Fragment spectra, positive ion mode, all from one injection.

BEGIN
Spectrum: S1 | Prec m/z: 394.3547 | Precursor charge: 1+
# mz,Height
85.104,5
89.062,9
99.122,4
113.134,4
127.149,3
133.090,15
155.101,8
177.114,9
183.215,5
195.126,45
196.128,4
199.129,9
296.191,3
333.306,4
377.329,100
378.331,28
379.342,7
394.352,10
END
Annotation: C21H48NO5+; most likely C21H44O5 as [M+NH4]+. No structure assigned. Likely class: Organooxygen compounds. Retention time: 405 s.
Possible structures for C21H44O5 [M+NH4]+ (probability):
- 2-[2-[2-(2-tridecoxyethoxy)ethoxy]ethoxy]ethanol, CCCCCCCCCCCCCOCCOCCOCCOCCO (0.24)
- 2-[2-[2-[2-(11-methyldodecoxy)ethoxy]ethoxy]ethoxy]ethanol, CC(C)CCCCCCCCCCOCCOCCOCCOCCO (0.10)
- CCCCCCCCCC(C)CCOCCOCCOCCOCCO (in silico) (0.03)
- something else (0.63)
Peak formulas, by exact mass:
- 394.352: C21H48NO5+ (precursor)
- 377.329: C21H45O5+ loss of NH3
- 195.126: C8H19O5+

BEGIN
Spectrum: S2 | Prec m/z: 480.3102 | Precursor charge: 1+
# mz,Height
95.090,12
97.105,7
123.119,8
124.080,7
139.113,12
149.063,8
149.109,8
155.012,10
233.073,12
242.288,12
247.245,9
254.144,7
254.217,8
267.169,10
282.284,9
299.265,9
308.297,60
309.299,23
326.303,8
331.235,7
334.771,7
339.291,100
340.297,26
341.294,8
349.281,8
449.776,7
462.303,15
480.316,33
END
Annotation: Level 3: LPE 18:1 | C23H46NO7P | [M+H]+. Retention time: 361 s.
Peak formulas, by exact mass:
- 480.316: C23H47NO7P+ (precursor)
- 462.303: C23H45NO6P+ loss of H2O
- 339.291: C21H39O3+
- 308.297: C20H38NO+
- 282.284: C18H36NO+
- 247.245: C18H31+
- 242.288: C16H36N+
- 155.012: C3H8O5P+
- 149.063: C9H9O2+
- 139.113: C9H15O+
- 123.119: C9H15+

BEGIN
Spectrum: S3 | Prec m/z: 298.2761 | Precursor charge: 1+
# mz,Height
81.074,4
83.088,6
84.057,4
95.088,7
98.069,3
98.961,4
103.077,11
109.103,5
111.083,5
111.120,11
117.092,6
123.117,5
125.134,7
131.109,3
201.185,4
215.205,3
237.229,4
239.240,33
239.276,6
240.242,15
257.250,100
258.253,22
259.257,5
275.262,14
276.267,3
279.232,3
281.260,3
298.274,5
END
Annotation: The ion is C18H36NO2+. Retention time: 462 s.
Peak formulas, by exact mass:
- 298.274: C18H36NO2+ (precursor)
- 257.250: C16H33O2+ loss of C2H3N
- 239.276: C17H35+ loss of CHNO2
- 239.240: C16H31O+ loss of C2H5NO
- 201.185: C12H25O2+ loss of C6H11N
- 125.134: C9H17+
- 123.117: C9H15+
- 117.092: C6H13O2+
- 111.083: C7H11O+
- 109.103: C8H13+
- 103.077: C5H11O2+
- 95.088: C7H11+
- 83.088: C6H11+

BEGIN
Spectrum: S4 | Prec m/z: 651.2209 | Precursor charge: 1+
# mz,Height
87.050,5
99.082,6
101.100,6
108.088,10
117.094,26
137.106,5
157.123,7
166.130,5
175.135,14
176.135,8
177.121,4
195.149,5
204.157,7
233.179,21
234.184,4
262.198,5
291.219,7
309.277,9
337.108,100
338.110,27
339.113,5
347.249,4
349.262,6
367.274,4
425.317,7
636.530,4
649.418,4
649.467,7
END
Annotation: The ion is C36H36NaO10+. Retention time: 476 s.
Peak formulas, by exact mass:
- 233.179: C12H25O4+
- 175.135: C9H19O3+
- 157.123: C9H17O2+
- 99.082: C6H11O+

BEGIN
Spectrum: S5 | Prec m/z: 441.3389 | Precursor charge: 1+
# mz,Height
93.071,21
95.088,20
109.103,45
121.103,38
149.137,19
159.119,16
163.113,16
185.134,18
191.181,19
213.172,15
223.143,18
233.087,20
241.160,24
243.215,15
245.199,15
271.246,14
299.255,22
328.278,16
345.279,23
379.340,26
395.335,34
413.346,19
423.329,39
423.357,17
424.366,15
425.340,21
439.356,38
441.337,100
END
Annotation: The ion is C29H45O3+. Retention time: 453 s.
Peak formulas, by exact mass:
- 441.337: C29H45O3+ (precursor)
- 423.329: C29H43O2+ loss of H2O
- 413.346: C28H45O2+ loss of CO
- 395.335: C28H43O+ loss of CH2O2
- 379.340: C28H43+ loss of CH2O3
- 345.279: C23H37O2+ loss of C6H8O
- 271.246: C20H31+
- 243.215: C18H27+
- 241.160: C17H21O+
- 191.181: C14H23+
- 185.134: C14H17+
- 163.113: C11H15O+
- 159.119: C12H15+
- 121.103: C9H13+
- 109.103: C8H13+
- 93.071: C7H9+

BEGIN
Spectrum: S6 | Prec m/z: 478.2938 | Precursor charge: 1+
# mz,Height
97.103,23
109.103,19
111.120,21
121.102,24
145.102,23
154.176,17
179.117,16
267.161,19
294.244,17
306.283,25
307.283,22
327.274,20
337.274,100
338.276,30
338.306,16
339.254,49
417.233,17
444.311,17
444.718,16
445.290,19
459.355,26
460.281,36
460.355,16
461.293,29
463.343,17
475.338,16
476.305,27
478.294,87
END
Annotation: Fragments are those of a lysophosphatidylethanolamine. Mass fits LPE 18:2, C23H44NO7P, as [M+H]+. Retention time: 344 s.
Peak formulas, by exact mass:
- 478.294: C23H45NO7P+ (precursor)
- 339.254: C20H35O4+
- 338.306: C21H40NO2+
- 337.274: C21H37O3+
- 306.283: C20H36NO+
- 294.244: C18H32NO2+
- 267.161: C15H23O4+
- 145.102: C11H13+
- 121.102: C9H13+
- 109.103: C8H13+
- 97.103: C7H13+

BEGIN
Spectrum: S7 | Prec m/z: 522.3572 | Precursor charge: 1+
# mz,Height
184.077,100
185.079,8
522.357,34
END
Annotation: The ion is C26H53NO7P+. Retention time: 366 s.

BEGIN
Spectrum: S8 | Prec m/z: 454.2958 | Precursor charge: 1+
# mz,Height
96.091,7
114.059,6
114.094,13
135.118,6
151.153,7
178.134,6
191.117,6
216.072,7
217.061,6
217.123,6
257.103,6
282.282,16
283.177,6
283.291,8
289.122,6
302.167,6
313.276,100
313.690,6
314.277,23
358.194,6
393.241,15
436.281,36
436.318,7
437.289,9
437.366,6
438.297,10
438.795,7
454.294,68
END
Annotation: Lipid: LPE 16:0 (C21H44NO7P, [M+H]+). Retention time: 355 s.
Peak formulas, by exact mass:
- 454.294: C21H45NO7P+ (precursor)
- 393.241: C19H38O6P+ loss of C2H7NO
- 313.276: C19H37O3+
- 282.282: C18H36NO+
- 217.123: C14H17O2+
- 135.118: C10H15+
- 114.094: C6H12NO+

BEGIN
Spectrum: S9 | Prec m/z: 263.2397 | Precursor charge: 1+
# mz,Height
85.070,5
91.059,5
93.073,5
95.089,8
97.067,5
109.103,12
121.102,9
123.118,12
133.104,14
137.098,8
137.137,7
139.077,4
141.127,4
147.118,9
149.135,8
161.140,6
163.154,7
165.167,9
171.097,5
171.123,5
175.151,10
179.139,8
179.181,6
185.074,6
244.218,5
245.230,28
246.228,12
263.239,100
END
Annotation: The ion is C18H31O+. Retention time: 374 s.
Peak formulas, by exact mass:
- 263.239: C18H31O+ (precursor)
- 245.230: C18H29+ loss of H2O
- 179.181: C13H23+ loss of C5H8O
- 175.151: C13H19+ loss of C5H12O
- 165.167: C12H21+ loss of C6H10O
- 149.135: C11H17+
- 147.118: C11H15+
- 137.098: C9H13O+
- 123.118: C9H15+
- 121.102: C9H13+
- 109.103: C8H13+
- 97.067: C6H9O+

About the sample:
Source: Homo sapiens
Acquired on: maXis
Preparation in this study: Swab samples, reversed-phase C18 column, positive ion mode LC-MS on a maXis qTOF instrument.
Study design: Skin and body-site metabolomes of human volunteers (surfers) sampled at several body sites. Each volunteer was swabbed at up to nine body sites, allowing comparison of metabolite profiles between body sites.
Method: C18 column, positive mode, maXis
Material: swab, mouth
Dataset: Surferbiome Morocco
Repository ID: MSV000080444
